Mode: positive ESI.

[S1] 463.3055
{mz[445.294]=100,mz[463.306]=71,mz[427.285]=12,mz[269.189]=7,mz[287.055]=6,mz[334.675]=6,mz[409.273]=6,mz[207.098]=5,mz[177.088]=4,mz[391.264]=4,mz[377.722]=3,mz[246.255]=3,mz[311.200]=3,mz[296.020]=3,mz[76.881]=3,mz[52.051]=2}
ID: Composition C27H43O6+; not identified further. Estimated probability 0.96. tR 322 s.
Peak assignments: 463.306 C27H43O6+ (precursor) | 445.294 C27H41O5+ | 427.285 C27H39O4+ | 409.273 C27H37O3+ | 269.189 C19H25O+

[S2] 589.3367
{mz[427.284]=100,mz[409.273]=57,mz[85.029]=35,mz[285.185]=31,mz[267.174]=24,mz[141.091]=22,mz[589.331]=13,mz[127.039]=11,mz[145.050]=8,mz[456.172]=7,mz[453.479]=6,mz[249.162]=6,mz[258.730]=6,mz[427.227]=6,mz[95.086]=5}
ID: Composition C33H49O9+; not identified further. Estimated probability 0.98. tR 332 s.
Ranked candidates: CC1=C(CCC(C)COC2OC(CO)C(O)C(O)C2O)OC2CC3C4CCC5=CC(=O)CCC5(C)C4CC(=O)C3(C)C12 as [M+H]+ (15%) | C=C(CCC1=C(C)C2C(CC3C4CC=C5CC(O)CC(O)C5(C)C4C(O)CC32C)O1)COC1OC(CO)C(O)C(O)C1O as [M+H-H2O]+ (10%) | none of these (75%)
Peak assignments: 589.331 C33H49O9+ (precursor) | 427.284 C27H39O4+ | 409.273 C27H37O3+ | 285.185 C19H25O2+ | 267.174 C19H23O+ | 145.050 C6H9O4+ | 141.091 C8H13O2+ | 127.039 C6H7O3+ | 95.086 C7H11+ | 85.029 C4H5O2+

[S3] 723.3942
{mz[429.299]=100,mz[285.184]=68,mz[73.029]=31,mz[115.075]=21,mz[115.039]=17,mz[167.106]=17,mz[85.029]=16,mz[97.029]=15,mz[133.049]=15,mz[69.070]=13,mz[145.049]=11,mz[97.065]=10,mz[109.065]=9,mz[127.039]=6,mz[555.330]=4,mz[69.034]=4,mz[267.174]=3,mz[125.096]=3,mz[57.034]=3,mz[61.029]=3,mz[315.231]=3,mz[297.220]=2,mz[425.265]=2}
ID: C38H59O13+; most likely C38H58O13 as [M+H]+. No structure assigned. Estimated probability 0.98. tR 334 s.
Peak assignments: 555.330 C33H47O7+ | 429.299 C27H41O4+ | 285.184 C19H25O2+ | 167.106 C10H15O2+ | 145.049 C6H9O4+ | 133.049 C5H9O4+ | 127.039 C6H7O3+ | 115.075 C6H11O2+ | 115.039 C5H7O3+ | 109.065 C7H9O+ | 97.065 C6H9O+ | 97.029 C5H5O2+ | 85.029 C4H5O2+ | 73.029 C3H5O2+ | 69.070 C5H9+

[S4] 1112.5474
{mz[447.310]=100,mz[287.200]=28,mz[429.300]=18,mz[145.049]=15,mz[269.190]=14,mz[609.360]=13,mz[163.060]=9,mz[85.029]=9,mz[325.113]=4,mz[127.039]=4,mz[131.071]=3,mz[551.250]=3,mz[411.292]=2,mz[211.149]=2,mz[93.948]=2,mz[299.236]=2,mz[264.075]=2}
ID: C51H86NO25+; most likely C51H82O25 as [M+NH4]+. No structure assigned. Estimated probability 0.99. tR 340 s.
Peak assignments: 447.310 C27H43O5+ | 429.300 C27H41O4+ | 325.113 C12H21O10+ | 287.200 C19H27O2+ | 269.190 C19H25O+ | 163.060 C6H11O5+ | 145.049 C6H9O4+ | 85.029 C4H5O2+

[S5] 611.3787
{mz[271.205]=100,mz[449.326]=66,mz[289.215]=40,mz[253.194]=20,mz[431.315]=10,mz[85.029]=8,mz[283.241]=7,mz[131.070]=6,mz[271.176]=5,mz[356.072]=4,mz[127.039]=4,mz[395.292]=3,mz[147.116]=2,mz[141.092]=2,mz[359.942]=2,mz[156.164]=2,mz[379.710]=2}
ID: C33H55O10+; most likely C33H54O10 as [M+H]+. No structure assigned. Estimated probability 0.95. tR 351 s.
Peak assignments: 449.326 C27H45O5+ | 431.315 C27H43O4+ | 289.215 C19H29O2+ | 283.241 C21H31+ | 271.205 C19H27O+ | 253.194 C19H25+ | 131.070 C6H11O3+ | 127.039 C6H7O3+ | 85.029 C4H5O2+

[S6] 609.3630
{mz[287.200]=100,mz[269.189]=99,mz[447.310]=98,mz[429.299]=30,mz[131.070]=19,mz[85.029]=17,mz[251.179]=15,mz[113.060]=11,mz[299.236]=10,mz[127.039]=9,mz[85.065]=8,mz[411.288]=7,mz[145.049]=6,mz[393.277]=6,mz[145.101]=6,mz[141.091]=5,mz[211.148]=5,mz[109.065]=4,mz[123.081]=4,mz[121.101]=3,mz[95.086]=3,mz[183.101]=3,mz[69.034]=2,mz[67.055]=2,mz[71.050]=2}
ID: C33H53O10+; most likely C33H52O10 as [M+H]+. No structure assigned. Estimated probability 0.86. tR 376 s.
Peak assignments: 447.310 C27H43O5+ | 429.299 C27H41O4+ | 411.288 C27H39O3+ | 299.236 C21H31O+ | 287.200 C19H27O2+ | 269.189 C19H25O+ | 251.179 C19H23+ | 211.148 C16H19+ | 145.101 C11H13+ | 145.049 C6H9O4+ | 141.091 C8H13O2+ | 131.070 C6H11O3+ | 127.039 C6H7O3+ | 113.060 C6H9O2+ | 85.065 C5H9O+ | 85.029 C4H5O2+

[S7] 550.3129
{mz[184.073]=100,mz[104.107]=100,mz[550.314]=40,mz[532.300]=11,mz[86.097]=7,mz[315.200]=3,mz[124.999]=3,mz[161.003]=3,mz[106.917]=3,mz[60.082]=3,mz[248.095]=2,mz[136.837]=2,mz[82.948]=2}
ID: Composition C26H49NO9P+; not identified further. Estimated probability 0.93. tR 401 s.
Peak assignments: 550.314 C26H49NO9P+ (precursor) | 184.073 C5H15NO4P+ | 104.107 C5H14NO+ | 86.097 C5H12N+

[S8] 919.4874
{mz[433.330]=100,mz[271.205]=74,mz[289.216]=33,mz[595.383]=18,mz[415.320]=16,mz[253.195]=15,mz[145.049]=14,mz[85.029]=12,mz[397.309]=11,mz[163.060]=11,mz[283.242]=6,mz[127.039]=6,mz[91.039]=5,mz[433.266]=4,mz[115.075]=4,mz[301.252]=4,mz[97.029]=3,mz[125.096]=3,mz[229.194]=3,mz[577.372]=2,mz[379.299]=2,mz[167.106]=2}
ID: Composition C45H75O19+; not identified further. Likely class: Steroids and steroid derivatives. Estimated probability 0.98. tR 405 s.
Peak assignments: 595.383 C33H55O9+ | 433.330 C27H45O4+ | 415.320 C27H43O3+ | 397.309 C27H41O2+ | 289.216 C19H29O2+ | 283.242 C21H31+ | 271.205 C19H27O+ | 253.195 C19H25+ | 163.060 C6H11O5+ | 145.049 C6H9O4+ | 127.039 C6H7O3+ | 91.039 C3H7O3+ | 85.029 C4H5O2+

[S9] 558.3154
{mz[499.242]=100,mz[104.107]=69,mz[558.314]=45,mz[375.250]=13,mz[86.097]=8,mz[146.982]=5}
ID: C26H50NNaO8P+; most likely C26H50NO8P as [M+Na]+. No structure assigned. Likely class: Glycerophospholipids. Estimated probability 0.98. tR 408 s.
Peak assignments: 558.314 C26H50NNaO8P+ (precursor) | 499.242 C23H41NaO8P+ | 375.250 C21H36NaO4+ | 146.982 C2H5NaO4P+ | 104.107 C5H14NO+ | 86.097 C5H12N+

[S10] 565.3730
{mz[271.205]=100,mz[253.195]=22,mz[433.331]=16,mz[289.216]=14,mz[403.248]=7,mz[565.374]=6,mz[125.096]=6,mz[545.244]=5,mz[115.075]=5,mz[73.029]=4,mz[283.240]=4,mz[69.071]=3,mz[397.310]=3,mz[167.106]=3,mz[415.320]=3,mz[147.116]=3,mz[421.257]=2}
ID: C32H53O8+; most likely C32H52O8 as [M+H]+. No structure assigned. Estimated probability 0.98. tR 414 s.
Ranked candidates for C32H52O8 [M+H]+: CC1CCC2(OC1)OC1CC3C4CCC5CC(OC6OCC(O)C(O)C6O)C(O)CC5(C)C4CCC3(C)C1C2C (5%) | CC1CCC2(OC1)OC1CC3C4CCC5CC(O)CC(OC6OCC(O)C(O)C6O)C5(C)C4CCC3(C)C1C2C (4%) | CC1CCC2(OC1)OC1CC3C4CCC5CC(O)C(OC6OCC(O)C(O)C6O)CC5(C)C4CCC3(C)C1C2C (3%) | none of these (88%)
Peak assignments: 565.374 C32H53O8+ (precursor) | 433.331 C27H45O4+ | 403.248 C24H35O5+ | 289.216 C19H29O2+ | 271.205 C19H27O+ | 253.195 C19H25+ | 125.096 C8H13O+ | 115.075 C6H11O2+ | 73.029 C3H5O2+

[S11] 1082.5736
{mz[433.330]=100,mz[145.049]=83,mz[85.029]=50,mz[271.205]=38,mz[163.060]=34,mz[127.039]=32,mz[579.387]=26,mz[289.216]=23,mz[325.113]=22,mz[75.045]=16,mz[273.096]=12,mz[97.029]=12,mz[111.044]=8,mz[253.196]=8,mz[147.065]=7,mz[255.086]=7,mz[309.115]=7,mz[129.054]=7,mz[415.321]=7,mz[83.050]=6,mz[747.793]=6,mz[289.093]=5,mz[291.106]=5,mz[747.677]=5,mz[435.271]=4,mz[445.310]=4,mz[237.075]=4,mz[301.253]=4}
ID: C51H88NO23+; most likely C51H84O23 as [M+NH4]+. No structure assigned. Estimated probability 0.96. tR 425 s.
Peak assignments: 433.330 C27H45O4+ | 415.321 C27H43O3+ | 325.113 C12H21O10+ | 289.216 C19H29O2+ | 289.093 C12H17O8+ | 273.096 C12H17O7+ | 271.205 C19H27O+ | 255.086 C12H15O6+ | 253.196 C19H25+ | 163.060 C6H11O5+ | 147.065 C6H11O4+ | 145.049 C6H9O4+ | 129.054 C6H9O3+ | 127.039 C6H7O3+ | 111.044 C6H7O2+ | 97.029 C5H5O2+ | 85.029 C4H5O2+ | 83.050 C5H7O+ | 75.045 C3H7O2+

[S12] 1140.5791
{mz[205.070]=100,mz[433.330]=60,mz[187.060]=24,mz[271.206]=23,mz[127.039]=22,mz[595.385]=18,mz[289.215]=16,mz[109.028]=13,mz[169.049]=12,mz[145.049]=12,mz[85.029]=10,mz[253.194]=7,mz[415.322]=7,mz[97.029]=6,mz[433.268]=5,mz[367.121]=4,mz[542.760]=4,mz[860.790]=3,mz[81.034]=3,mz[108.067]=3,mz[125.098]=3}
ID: C53H90NO25+; most likely C53H86O25 as [M+NH4]+. No structure assigned. Estimated probability 0.96. tR 427 s.
Peak assignments: 433.330 C27H45O4+ | 415.322 C27H43O3+ | 271.206 C19H27O+ | 205.070 C8H13O6+ | 187.060 C8H11O5+ | 169.049 C8H9O4+ | 145.049 C6H9O4+ | 127.039 C6H7O3+ | 109.028 C6H5O2+ | 97.029 C5H5O2+ | 85.029 C4H5O2+

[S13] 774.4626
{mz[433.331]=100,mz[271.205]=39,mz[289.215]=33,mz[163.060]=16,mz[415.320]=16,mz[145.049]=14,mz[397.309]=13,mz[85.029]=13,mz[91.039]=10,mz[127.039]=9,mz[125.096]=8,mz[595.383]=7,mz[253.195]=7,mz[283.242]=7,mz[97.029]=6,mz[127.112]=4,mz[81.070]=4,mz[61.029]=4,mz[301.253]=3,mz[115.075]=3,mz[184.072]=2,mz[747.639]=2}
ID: C39H68NO14+; most likely C39H64O14 as [M+NH4]+. No structure assigned. Estimated probability 0.95. tR 434 s.
Peak assignments: 595.383 C33H55O9+ | 433.331 C27H45O4+ | 415.320 C27H43O3+ | 397.309 C27H41O2+ | 289.215 C19H29O2+ | 283.242 C21H31+ | 271.205 C19H27O+ | 253.195 C19H25+ | 163.060 C6H11O5+ | 145.049 C6H9O4+ | 127.112 C8H15O+ | 127.039 C6H7O3+ | 125.096 C8H13O+ | 97.029 C5H5O2+ | 91.039 C3H7O3+ | 85.029 C4H5O2+ | 81.070 C6H9+

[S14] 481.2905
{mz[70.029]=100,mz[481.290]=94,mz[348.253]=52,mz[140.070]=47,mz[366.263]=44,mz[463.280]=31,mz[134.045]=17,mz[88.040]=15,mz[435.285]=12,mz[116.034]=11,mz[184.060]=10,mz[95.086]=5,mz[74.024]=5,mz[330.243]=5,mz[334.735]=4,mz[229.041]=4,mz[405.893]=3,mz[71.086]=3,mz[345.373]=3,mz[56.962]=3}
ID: C25H41N2O7+; most likely C25H40N2O7 as [M+H]+. No structure assigned. Estimated probability 0.86. tR 441 s.
Peak assignments: 481.290 C25H41N2O7+ (precursor) | 463.280 C25H39N2O6+ | 435.285 C24H39N2O5+ | 366.263 C21H36NO4+ | 348.253 C21H34NO3+ | 330.243 C21H32NO2+ | 184.060 C8H10NO4+ | 140.070 C7H10NO2+ | 134.045 C4H8NO4+ | 116.034 C4H6NO3+ | 95.086 C7H11+ | 88.040 C3H6NO2+ | 74.024 C2H4NO2+ | 70.029 C3H4NO+

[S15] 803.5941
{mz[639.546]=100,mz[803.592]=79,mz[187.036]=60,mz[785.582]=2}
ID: Unknown. tR 491 s.

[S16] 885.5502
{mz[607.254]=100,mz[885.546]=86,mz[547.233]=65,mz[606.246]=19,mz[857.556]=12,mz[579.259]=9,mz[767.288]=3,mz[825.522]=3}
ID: Unassigned. tR 498 s.

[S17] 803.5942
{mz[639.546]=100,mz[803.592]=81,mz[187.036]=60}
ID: No confident match or formula. tR 501 s.

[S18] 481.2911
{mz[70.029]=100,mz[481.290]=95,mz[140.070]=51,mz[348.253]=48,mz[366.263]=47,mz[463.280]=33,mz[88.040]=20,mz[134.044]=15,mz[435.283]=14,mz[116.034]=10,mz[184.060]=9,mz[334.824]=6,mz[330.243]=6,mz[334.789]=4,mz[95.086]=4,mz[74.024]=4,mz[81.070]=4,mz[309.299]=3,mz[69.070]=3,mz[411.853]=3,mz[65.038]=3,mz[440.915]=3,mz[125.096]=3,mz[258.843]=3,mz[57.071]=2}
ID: Composition C25H41N2O7+; not identified further. Likely class: Carboxylic acids and derivatives. Estimated probability 0.94. tR 509 s.
Peak assignments: 481.290 C25H41N2O7+ (precursor) | 463.280 C25H39N2O6+ | 366.263 C21H36NO4+ | 348.253 C21H34NO3+ | 330.243 C21H32NO2+ | 184.060 C8H10NO4+ | 140.070 C7H10NO2+ | 134.044 C4H8NO4+ | 116.034 C4H6NO3+ | 95.086 C7H11+ | 88.040 C3H6NO2+ | 70.029 C3H4NO+

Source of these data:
Organism or sample type: Allium sativum
Instrument: Orbitrap Fusion
Setting: botanical garden, adult live plants
Material: leaf
Project: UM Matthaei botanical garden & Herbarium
